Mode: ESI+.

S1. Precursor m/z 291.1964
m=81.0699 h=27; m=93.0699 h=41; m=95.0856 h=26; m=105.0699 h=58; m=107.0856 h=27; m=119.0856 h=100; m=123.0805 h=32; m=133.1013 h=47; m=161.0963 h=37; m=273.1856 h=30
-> Composition C18H27O3+; not identified further. Confidence 1.00. RT 432 s.
Peak assignments: 81.0699: C6H9+; 93.0699: C7H9+; 95.0856: C7H11+; 105.0699: C8H9+; 107.0856: C8H11+; 119.0856: C9H11+; 123.0805: C8H11O+; 133.1013: C10H13+; 161.0963: C11H13O+; 273.1856: C18H25O2+ (loss of H2O)

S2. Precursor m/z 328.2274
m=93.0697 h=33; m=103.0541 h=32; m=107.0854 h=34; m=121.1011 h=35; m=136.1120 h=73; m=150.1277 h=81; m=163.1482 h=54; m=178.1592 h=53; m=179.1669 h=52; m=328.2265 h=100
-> Ion C21H30NO2+, likely [M+H]+ of C21H29NO2; structure open. Likely class: Carboxylic acids and derivatives. Confidence 0.87. RT 433 s.
Peak assignments: 93.0697: C7H9+; 103.0541: C8H7+; 107.0854: C8H11+; 121.1011: C9H13+; 136.1120: C9H14N+; 150.1277: C10H16N+; 163.1482: C12H19+; 178.1592: C12H20N+; 328.2265: C21H30NO2+ precursor

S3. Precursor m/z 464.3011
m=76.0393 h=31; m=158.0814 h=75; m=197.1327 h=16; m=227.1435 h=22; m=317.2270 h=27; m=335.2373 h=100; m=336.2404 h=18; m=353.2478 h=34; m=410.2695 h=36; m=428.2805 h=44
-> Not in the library, but it fragments like glycocholic acid (CC(CCC(=O)NCC(=O)O)C1CCC2C3C(O)CC4CC(O)CCC4(C)C3CC(O)C12C) offset by -2.0157 = -H2. So [M+H]+ of C26H41NO6. The link is tentative. RT 433 s.
Peak assignments: 76.0393: C2H6NO2+; 158.0814: C7H12NO3+; 197.1327: C15H17+; 227.1435: C16H19O+; 317.2270: C24H29+; 335.2373: C24H31O+; 353.2478: C24H33O2+; 410.2695: C26H36NO3+ (loss of 3 H2O); 428.2805: C26H38NO4+ (loss of 2 H2O)

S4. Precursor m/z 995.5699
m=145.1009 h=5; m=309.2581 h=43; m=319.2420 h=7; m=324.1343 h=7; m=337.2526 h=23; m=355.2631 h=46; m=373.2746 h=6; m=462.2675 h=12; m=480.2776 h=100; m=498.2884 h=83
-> Composition C52H87N2O12S2+; not identified further. Likely class: Steroids and steroid derivatives. This ion alone may not settle the call. Confidence 0.90. RT 433 s.
Peak assignments: 145.1009: C11H13+; 309.2581: C23H33+; 355.2631: C24H35O2+; 373.2746: C24H37O3+; 462.2675: C26H40NO4S+; 480.2776: C26H42NO5S+; 498.2884: C26H44NO6S+

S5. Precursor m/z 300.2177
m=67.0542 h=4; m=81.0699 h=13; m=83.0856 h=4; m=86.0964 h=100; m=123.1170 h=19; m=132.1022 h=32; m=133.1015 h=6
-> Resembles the [M+H]+ spectrum of FA 10:2 amide of leucine (m/z 282.2064); the precursor differs by +H2O. Ion formula C16H30NO4+. Likely change: water added: a hydrated form, or a less dehydrated ion of the same compound. The formula is firmer than the structure. RT 434 s.
Peak assignments: 67.0542: C5H7+; 81.0699: C6H9+; 83.0856: C6H11+; 86.0964: C5H12N+; 123.1170: C9H15+; 132.1022: C6H14NO2+; 133.1015: C10H13+

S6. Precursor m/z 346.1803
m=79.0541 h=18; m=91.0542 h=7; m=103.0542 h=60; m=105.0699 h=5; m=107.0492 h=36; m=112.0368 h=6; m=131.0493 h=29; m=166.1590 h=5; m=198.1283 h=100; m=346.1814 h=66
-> Composition C23H24NO2+; not identified further. Confidence 0.99. RT 435 s.
Peak assignments: 79.0541: C6H7+; 91.0542: C7H7+; 103.0542: C8H7+; 105.0699: C8H9+; 107.0492: C7H7O+; 131.0493: C9H7O+; 198.1283: C14H16N+; 346.1814: C23H24NO2+ precursor

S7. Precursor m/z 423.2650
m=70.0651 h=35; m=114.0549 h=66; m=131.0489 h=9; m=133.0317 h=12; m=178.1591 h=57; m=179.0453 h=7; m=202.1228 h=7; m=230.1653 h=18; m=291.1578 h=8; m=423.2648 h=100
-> Composition C26H35N2O3+; not identified further. Confidence 0.99. RT 435 s.
Peak assignments: 70.0651: C4H8N+; 114.0549: C5H8NO2+; 131.0489: C9H7O+; 178.1591: C12H20N+; 179.0453: C8H7N2O3+; 202.1228: C13H16NO+; 423.2648: C26H35N2O3+ precursor

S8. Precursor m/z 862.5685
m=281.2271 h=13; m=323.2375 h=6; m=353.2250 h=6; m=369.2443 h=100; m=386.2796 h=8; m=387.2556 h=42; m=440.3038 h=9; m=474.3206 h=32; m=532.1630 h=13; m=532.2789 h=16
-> Unassigned. RT 436 s.

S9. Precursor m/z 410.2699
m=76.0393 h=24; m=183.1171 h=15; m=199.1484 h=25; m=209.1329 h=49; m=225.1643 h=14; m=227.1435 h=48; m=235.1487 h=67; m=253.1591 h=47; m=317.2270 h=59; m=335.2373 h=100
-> Ion formula probably C26H36NO3+. Confidence 0.77. RT 437 s.
Peak assignments: 76.0393: C2H6NO2+; 183.1171: C14H15+; 199.1484: C15H19+; 209.1329: C16H17+; 225.1643: C17H21+; 227.1435: C16H19O+; 235.1487: C18H19+; 253.1591: C18H21O+; 317.2270: C24H29+ (loss of C2H7NO3); 335.2373: C24H31O+ (loss of C2H5NO2)

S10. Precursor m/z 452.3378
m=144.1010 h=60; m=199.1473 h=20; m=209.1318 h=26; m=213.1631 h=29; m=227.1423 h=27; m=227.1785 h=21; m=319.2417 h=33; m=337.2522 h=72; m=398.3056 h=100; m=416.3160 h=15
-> Ion C26H46NO5+, likely [M+H]+ of C26H45NO5; structure open. Likely class: Steroids and steroid derivatives. Confidence 0.96. RT 438 s.
Peak assignments: 144.1010: C7H14NO2+; 199.1473: C15H19+; 209.1318: C16H17+; 213.1631: C16H21+; 227.1423: C16H19O+; 319.2417: C24H31+; 337.2522: C24H33O+; 398.3056: C26H40NO2+ (loss of 3 H2O); 416.3160: C26H42NO3+ (loss of 2 H2O)

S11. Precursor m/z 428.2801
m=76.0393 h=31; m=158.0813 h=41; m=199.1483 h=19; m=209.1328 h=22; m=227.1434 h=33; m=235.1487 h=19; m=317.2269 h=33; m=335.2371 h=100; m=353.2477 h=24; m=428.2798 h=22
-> Composition C26H38NO4+; not identified further. Likely class: Steroids and steroid derivatives. Confidence 1.00. RT 439 s.
Peak assignments: 76.0393: C2H6NO2+; 158.0813: C7H12NO3+; 199.1483: C15H19+; 209.1328: C16H17+; 227.1434: C16H19O+; 235.1487: C18H19+; 317.2269: C24H29+; 335.2371: C24H31O+ (loss of C2H7NO3); 353.2477: C24H33O2+ (loss of C2H5NO2); 428.2798: C26H38NO4+ precursor

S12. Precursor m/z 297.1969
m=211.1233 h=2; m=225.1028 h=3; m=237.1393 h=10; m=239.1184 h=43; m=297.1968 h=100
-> Composition C19H25N2O+; not identified further. Confidence 0.99. RT 440 s.
Peak assignments: 211.1233: C14H15N2+ (loss of C5H10O); 225.1028: C14H13N2O+ (loss of C5H12); 237.1393: C16H17N2+ (loss of C3H8O); 239.1184: C15H15N2O+ (loss of C4H10); 297.1968: C19H25N2O+ precursor

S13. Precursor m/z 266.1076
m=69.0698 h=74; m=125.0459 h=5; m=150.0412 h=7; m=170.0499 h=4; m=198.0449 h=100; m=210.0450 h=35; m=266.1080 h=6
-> Ion C11H16N5OS+, likely [M+H]+ of C11H15N5OS; structure open. Likely class: Imidazopyrimidines. Confidence 0.96. RT 440 s.
Structure candidates for C11H15N5OS [M+H]+, most likely first: 14% CSc1nc(NCC=C(C)C)c2[nH]c(=O)[nH]c2n1 (in silico); 86% other
Peak assignments: 69.0698: C5H9+; 125.0459: C4H5N4O+; 150.0412: C5H4N5O+; 170.0499: C5H8N5S+ (loss of C6H8O); 198.0449: C6H8N5OS+ (loss of C5H8); 210.0450: C7H8N5OS+ (loss of C4H8); 266.1080: C11H16N5OS+ precursor

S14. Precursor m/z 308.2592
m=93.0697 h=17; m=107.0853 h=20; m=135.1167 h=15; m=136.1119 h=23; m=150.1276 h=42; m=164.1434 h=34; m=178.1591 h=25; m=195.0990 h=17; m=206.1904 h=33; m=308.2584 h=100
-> Composition C19H34NO2+; not identified further. Confidence 0.99. RT 441 s.
Peak assignments: 93.0697: C7H9+; 107.0853: C8H11+; 135.1167: C10H15+; 136.1119: C9H14N+; 150.1276: C10H16N+; 164.1434: C11H18N+; 178.1591: C12H20N+; 206.1904: C14H24N+; 308.2584: C19H34NO2+ precursor

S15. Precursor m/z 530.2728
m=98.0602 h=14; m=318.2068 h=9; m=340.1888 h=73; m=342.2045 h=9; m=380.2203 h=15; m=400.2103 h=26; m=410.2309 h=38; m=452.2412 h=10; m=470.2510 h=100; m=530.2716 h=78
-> [M+Na]+ of C27H41NO8; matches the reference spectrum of CC(=O)OC(C)C=CC(=O)NC1CC(C)C(CC=C(C)C=CC2OC(C)(O)CC3(CO3)C2O)OC1C. Compound class: Lipids and lipid-like molecules > Fatty Acyls. RT 442 s.
Peak assignments: 98.0602: C5H8NO+; 318.2068: C19H28NO3+; 340.1888: C19H27NNaO3+; 342.2045: C19H29NNaO3+; 380.2203: C22H31NNaO3+; 400.2103: C21H31NNaO5+; 410.2309: C23H33NNaO4+; 452.2412: C25H35NNaO5+ (loss of C2H6O3); 470.2510: C25H37NNaO6+ (loss of C2H4O2); 530.2716: C27H41NNaO8+ precursor

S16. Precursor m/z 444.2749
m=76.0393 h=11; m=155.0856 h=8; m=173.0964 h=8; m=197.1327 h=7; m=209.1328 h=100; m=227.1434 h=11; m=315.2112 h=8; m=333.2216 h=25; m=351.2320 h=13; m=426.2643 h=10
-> Composition C26H38NO5+; not identified further. Likely class: Steroids and steroid derivatives. Confidence 1.00. RT 443 s.
Peak assignments: 76.0393: C2H6NO2+; 155.0856: C12H11+; 173.0964: C12H13O+; 197.1327: C15H17+; 209.1328: C16H17+; 227.1434: C16H19O+; 315.2112: C24H27+; 333.2216: C24H29O+; 351.2320: C24H31O2+ (loss of C2H7NO3); 426.2643: C26H36NO4+ (loss of H2O)

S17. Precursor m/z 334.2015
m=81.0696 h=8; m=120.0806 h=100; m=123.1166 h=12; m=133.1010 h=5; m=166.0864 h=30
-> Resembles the [M+H]+ spectrum of 3-hydroxynonanoyl phenylalanine (CCCCCCC(O)CC(=O)NC(Cc1ccccc1)C(=O)O, m/z 322.2013); the precursor differs by +C. So [M+H]+ of C19H27NO4. The scaffold is a hypothesis. RT 444 s.
Peak assignments: 81.0696: C6H9+; 120.0806: C8H10N+; 123.1166: C9H15+; 133.1010: C10H13+; 166.0864: C9H12NO2+

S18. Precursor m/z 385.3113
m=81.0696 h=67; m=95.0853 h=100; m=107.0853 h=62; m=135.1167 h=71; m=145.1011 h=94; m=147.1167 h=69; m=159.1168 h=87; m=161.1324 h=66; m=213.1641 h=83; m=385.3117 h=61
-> Composition C26H41O2+; not identified further. Likely class: Steroids and steroid derivatives. Confidence 1.00. RT 445 s.
Peak assignments: 81.0696: C6H9+; 95.0853: C7H11+; 107.0853: C8H11+; 135.1167: C10H15+; 145.1011: C11H13+; 147.1167: C11H15+; 159.1168: C12H15+; 161.1324: C12H17+; 213.1641: C16H21+; 385.3117: C26H41O2+ precursor

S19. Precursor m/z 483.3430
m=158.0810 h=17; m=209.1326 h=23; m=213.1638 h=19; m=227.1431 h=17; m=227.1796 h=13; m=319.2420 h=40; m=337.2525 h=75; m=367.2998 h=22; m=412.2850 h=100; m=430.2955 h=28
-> C26H43NO6, [M+NH4]+: glycocholic acid or an isomer (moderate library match). CC(CCC(=O)NCC(=O)O)C1CCC2C3C(O)CC4CC(O)CCC4(C)C3CC(O)C12C. Belongs to Lipids and lipid-like molecules / Steroids and steroid derivatives. RT 446 s.
Peak assignments: 158.0810: C7H12NO3+; 209.1326: C16H17+; 213.1638: C16H21+; 227.1431: C16H19O+; 227.1796: C17H23+; 319.2420: C24H31+; 337.2525: C24H33O+; 412.2850: C26H38NO3+ (loss of H9NO3); 430.2955: C26H40NO4+ (loss of 2 H2O + NH3)

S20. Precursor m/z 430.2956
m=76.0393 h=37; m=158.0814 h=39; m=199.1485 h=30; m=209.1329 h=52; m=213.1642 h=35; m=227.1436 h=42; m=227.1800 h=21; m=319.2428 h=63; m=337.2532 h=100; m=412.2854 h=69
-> Composition C26H40NO4+; not identified further. Confidence 1.00. RT 446 s.
Peak assignments: 76.0393: C2H6NO2+; 158.0814: C7H12NO3+; 199.1485: C15H19+; 209.1329: C16H17+; 213.1642: C16H21+; 227.1436: C16H19O+; 227.1800: C17H23+; 319.2428: C24H31+; 337.2532: C24H33O+ (loss of C2H7NO3); 412.2854: C26H38NO3+ (loss of H2O)

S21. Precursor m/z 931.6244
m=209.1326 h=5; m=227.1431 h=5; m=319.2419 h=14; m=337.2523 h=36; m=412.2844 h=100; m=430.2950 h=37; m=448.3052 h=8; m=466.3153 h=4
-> Composition C52H87N2O12+; not identified further. Likely class: Steroids and steroid derivatives. Confidence 1.00. RT 447 s.
Peak assignments: 209.1326: C16H17+; 227.1431: C16H19O+; 319.2419: C24H31+; 337.2523: C24H33O+; 412.2844: C26H38NO3+; 430.2950: C26H40NO4+; 448.3052: C26H42NO5+; 466.3153: C26H44NO6+

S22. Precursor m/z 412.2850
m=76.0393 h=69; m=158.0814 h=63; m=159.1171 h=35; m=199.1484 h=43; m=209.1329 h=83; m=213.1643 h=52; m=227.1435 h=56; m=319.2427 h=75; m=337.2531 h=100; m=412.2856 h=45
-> Composition C26H38NO3+; not identified further. Likely class: Steroids and steroid derivatives. May be an in-source fragment. Confidence 0.99. Possibly an in-source product of S19. RT 447 s.
Peak assignments: 76.0393: C2H6NO2+; 158.0814: C7H12NO3+; 159.1171: C12H15+; 199.1484: C15H19+; 209.1329: C16H17+; 213.1643: C16H21+; 227.1435: C16H19O+; 319.2427: C24H31+ (loss of C2H7NO3); 337.2531: C24H33O+ (loss of C2H5NO2); 412.2856: C26H38NO3+ precursor

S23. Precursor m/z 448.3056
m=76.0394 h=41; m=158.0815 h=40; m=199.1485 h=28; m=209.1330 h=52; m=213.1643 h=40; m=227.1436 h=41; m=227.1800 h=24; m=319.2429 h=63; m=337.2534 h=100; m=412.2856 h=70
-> Composition C26H42NO5+; not identified further. Confidence 1.00. RT 447 s.
Peak assignments: 76.0394: C2H6NO2+; 158.0815: C7H12NO3+; 199.1485: C15H19+; 209.1330: C16H17+; 213.1643: C16H21+; 227.1436: C16H19O+; 227.1800: C17H23+; 319.2429: C24H31+; 337.2534: C24H33O+; 412.2856: C26H38NO3+ (loss of 2 H2O)

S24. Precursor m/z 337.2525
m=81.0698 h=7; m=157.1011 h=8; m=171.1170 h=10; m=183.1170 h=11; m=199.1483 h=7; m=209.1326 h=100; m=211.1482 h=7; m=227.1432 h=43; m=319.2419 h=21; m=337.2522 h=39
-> Ion formula probably C24H33O+. May be an in-source fragment. Confidence 0.84. RT 447 s.
Peak assignments: 81.0698: C6H9+; 157.1011: C12H13+; 171.1170: C13H15+; 183.1170: C14H15+; 199.1483: C15H19+; 209.1326: C16H17+; 211.1482: C16H19+; 227.1432: C16H19O+; 319.2419: C24H31+ (loss of H2O); 337.2522: C24H33O+ precursor

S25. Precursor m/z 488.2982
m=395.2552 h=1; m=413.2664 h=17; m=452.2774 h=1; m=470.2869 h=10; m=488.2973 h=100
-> Level 2: glycocholic acid | C26H43NO6 | [M+Na]+ | C1CC2C3C(O)CC4CC(O)CCC4(C)C3CC(O)C2(C)C1C(C)CCC(=O)NCC(=O)O. Class: Lipids and lipid-like molecules > Steroids and steroid derivatives. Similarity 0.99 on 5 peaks. RT 448 s.
Peak assignments: 395.2552: C24H36NaO3+ (loss of C2H7NO3); 413.2664: C24H38NaO4+ (loss of C2H5NO2); 470.2869: C26H41NNaO5+ (loss of H2O); 488.2973: C26H43NNaO6+ precursor

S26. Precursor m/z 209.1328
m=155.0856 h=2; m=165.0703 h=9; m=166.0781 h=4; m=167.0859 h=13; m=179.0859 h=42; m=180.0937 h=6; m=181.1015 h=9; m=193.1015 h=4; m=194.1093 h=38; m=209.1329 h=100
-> Composition C16H17+; not identified further. May be an in-source fragment. Confidence 0.99. RT 448 s.
Peak assignments: 155.0856: C12H11+ (loss of C4H6); 165.0703: C13H9+ (loss of C3H8); 167.0859: C13H11+ (loss of C3H6); 179.0859: C14H11+ (loss of C2H6); 180.0937: C14H12+•; 181.1015: C14H13+ (loss of C2H4); 193.1015: C15H13+ (loss of CH4); 194.1093: C15H14+•; 209.1329: C16H17+ precursor

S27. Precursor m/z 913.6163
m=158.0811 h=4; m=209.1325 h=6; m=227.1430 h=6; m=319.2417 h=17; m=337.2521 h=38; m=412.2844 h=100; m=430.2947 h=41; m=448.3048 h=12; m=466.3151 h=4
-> Composition C52H85N2O11+; not identified further. Confidence 0.94. RT 448 s.
Peak assignments: 158.0811: C7H12NO3+; 209.1325: C16H17+; 227.1430: C16H19O+; 319.2417: C24H31+; 337.2521: C24H33O+; 412.2844: C26H38NO3+; 430.2947: C26H40NO4+; 448.3048: C26H42NO5+; 466.3151: C26H44NO6+

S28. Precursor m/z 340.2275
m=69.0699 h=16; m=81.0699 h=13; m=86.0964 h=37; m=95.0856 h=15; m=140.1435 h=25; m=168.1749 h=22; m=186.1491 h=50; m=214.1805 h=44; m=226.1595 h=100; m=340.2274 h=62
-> Composition C22H30NO2+; not identified further. Confidence 0.98. RT 450 s.
Peak assignments: 69.0699: C5H9+; 81.0699: C6H9+; 86.0964: C5H12N+; 95.0856: C7H11+; 140.1435: C9H18N+; 168.1749: C11H22N+; 186.1491: C10H20NO2+; 214.1805: C12H24NO2+; 226.1595: C16H20N+; 340.2274: C22H30NO2+ precursor

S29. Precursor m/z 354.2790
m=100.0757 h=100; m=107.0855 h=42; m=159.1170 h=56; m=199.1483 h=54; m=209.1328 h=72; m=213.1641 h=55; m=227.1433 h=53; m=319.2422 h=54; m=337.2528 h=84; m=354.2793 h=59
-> Composition C24H36NO+; not identified further. Likely class: Steroids and steroid derivatives. Confidence 0.92. RT 451 s.
Peak assignments: 100.0757: C5H10NO+; 107.0855: C8H11+; 159.1170: C12H15+; 199.1483: C15H19+; 209.1328: C16H17+; 213.1641: C16H21+; 227.1433: C16H19O+; 319.2422: C24H31+ (loss of H2O + NH3); 337.2528: C24H33O+ (loss of NH3); 354.2793: C24H36NO+ precursor

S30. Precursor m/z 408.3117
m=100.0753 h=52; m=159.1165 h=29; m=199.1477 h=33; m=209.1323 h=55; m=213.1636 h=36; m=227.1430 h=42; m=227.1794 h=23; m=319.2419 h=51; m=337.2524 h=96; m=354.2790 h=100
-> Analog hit: glycocholic acid | CC(CCC(=O)NCC(=O)O)C1CCC2C3C(O)CC4CC(O)CCC4(C)C3CC(O)C12C | [M+H]+ | delta -58.0055 | -C2H2O2. Ion C24H42NO4+, neutral C24H41NO4. The link is tentative. RT 451 s.
Peak assignments: 100.0753: C5H10NO+; 159.1165: C12H15+; 199.1477: C15H19+; 209.1323: C16H17+; 213.1636: C16H21+; 319.2419: C24H31+ (loss of H11NO4); 337.2524: C24H33O+ (loss of H9NO3); 354.2790: C24H36NO+ (loss of 3 H2O)

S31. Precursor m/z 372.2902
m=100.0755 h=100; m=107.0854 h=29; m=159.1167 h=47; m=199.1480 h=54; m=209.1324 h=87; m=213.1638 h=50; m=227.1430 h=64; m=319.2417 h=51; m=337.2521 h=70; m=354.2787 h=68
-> Composition C24H38NO2+; not identified further. Likely class: Steroids and steroid derivatives. Confidence 1.00. RT 451 s.
Peak assignments: 100.0755: C5H10NO+; 107.0854: C8H11+; 159.1167: C12H15+; 199.1480: C15H19+; 213.1638: C16H21+; 227.1430: C16H19O+; 319.2417: C24H31+ (loss of 2 H2O + NH3); 337.2521: C24H33O+ (loss of H2O + NH3); 354.2787: C24H36NO+ (loss of H2O)

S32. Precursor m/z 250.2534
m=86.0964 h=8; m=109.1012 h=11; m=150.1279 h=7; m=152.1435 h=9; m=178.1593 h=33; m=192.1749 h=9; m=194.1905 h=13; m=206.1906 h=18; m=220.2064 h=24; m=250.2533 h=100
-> Composition C17H32N+; not identified further. Confidence 0.99. RT 452 s.
Peak assignments: 86.0964: C5H12N+; 109.1012: C8H13+; 150.1279: C10H16N+; 152.1435: C10H18N+ (loss of C7H14); 178.1593: C12H20N+ (loss of C5H12); 192.1749: C13H22N+ (loss of C4H10); 194.1905: C13H24N+ (loss of C4H8); 206.1906: C14H24N+ (loss of C3H8); 220.2064: C15H26N+ (loss of C2H6); 250.2533: C17H32N+ precursor

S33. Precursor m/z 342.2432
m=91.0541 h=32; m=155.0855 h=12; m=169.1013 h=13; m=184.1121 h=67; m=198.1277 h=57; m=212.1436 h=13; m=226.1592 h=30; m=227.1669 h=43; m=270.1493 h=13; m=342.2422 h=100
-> Composition C22H32NO2+; not identified further. Confidence 1.00. RT 452 s.
Peak assignments: 91.0541: C7H7+; 155.0855: C12H11+; 169.1013: C13H13+; 184.1121: C13H14N+; 198.1277: C14H16N+; 212.1436: C15H18N+; 226.1592: C16H20N+; 227.1669: C16H21N+•; 270.1493: C17H20NO2+ (loss of C5H12); 342.2422: C22H32NO2+ precursor

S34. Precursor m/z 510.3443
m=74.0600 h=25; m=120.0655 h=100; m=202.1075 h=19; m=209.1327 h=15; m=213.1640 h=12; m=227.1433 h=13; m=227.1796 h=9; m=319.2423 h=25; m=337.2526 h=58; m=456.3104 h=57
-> Level 2: Thr-CA | C28H47NO7 | [M+H]+ | CC(O)C(NC(=O)CCC(C)C1CCC2C3C(O)CC4CC(O)CCC4(C)C3CC(O)C12C)C(=O)O. RT 453 s.
Peak assignments: 120.0655: C4H10NO3+ from *NC(C(=O)O)C(C)O; 202.1075: C9H16NO4+ from *C(C)CCC(=O)NC(C(=O)O)C(C)O; 209.1327: C16H17+; 213.1640: C16H21+; 227.1433: C16H19O+; 227.1796: C17H23+; 456.3104: C28H42NO4+ (loss of 3 H2O)

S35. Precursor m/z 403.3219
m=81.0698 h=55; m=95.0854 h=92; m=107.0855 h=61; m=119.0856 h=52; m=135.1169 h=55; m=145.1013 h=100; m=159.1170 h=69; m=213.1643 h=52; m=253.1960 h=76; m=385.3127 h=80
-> Composition C26H43O3+; not identified further. Likely class: Steroids and steroid derivatives. Confidence 1.00. RT 454 s.
Peak assignments: 81.0698: C6H9+; 95.0854: C7H11+; 107.0855: C8H11+; 119.0856: C9H11+; 135.1169: C10H15+; 145.1013: C11H13+; 159.1170: C12H15+; 213.1643: C16H21+

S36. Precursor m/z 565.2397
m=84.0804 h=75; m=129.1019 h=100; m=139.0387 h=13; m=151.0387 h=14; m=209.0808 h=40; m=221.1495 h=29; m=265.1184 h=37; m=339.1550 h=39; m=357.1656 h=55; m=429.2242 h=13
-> Ion C27H37N2O11+, likely [M+H]+ of C27H36N2O11; structure open. Confidence 0.96. RT 454 s.
Peak assignments: 84.0804: C5H10N+; 129.1019: C6H13N2O+; 139.0387: C7H7O3+; 151.0387: C8H7O3+; 209.0808: C11H13O4+; 221.1495: C9H21N2O4+; 265.1184: C13H17N2O4+; 339.1550: C16H23N2O6+; 357.1656: C16H25N2O7+; 429.2242: C20H33N2O8+

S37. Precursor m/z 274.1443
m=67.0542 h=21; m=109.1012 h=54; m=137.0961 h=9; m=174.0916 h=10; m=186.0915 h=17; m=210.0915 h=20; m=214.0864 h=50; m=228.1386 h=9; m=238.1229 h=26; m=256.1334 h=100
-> Ion C16H20NO3+, likely [M+H]+ of C16H19NO3; structure open. Confidence 0.96. RT 455 s.
Peak assignments: 67.0542: C5H7+; 109.1012: C8H13+; 137.0961: C9H13O+; 174.0916: C11H12NO+; 186.0915: C12H12NO+ (loss of C4H8O2); 210.0915: C14H12NO+ (loss of C2H8O2); 214.0864: C13H12NO2+ (loss of C3H8O); 228.1386: C15H18NO+ (loss of CH2O2); 238.1229: C16H16NO+ (loss of 2 H2O); 256.1334: C16H18NO2+ (loss of H2O)

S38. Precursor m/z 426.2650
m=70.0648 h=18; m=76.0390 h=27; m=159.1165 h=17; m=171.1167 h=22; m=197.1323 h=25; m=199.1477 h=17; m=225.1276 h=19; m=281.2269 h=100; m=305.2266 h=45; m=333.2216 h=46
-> Ion formula probably C26H36NO4+. Confidence 0.63. RT 456 s.
Peak assignments: 70.0648: C4H8N+; 76.0390: C2H6NO2+; 159.1165: C12H15+; 171.1167: C13H15+; 197.1323: C15H17+; 199.1477: C15H19+; 225.1276: C16H17O+; 281.2269: C21H29+; 305.2266: C23H29+; 333.2216: C24H29O+ (loss of C2H7NO3)

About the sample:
Species: Burkholderia
MS platform: Orbitrap ID-X
Extract: butanol
Medium: 2S4G
Method: Orbitrap ID-X LC-MS/MS
Data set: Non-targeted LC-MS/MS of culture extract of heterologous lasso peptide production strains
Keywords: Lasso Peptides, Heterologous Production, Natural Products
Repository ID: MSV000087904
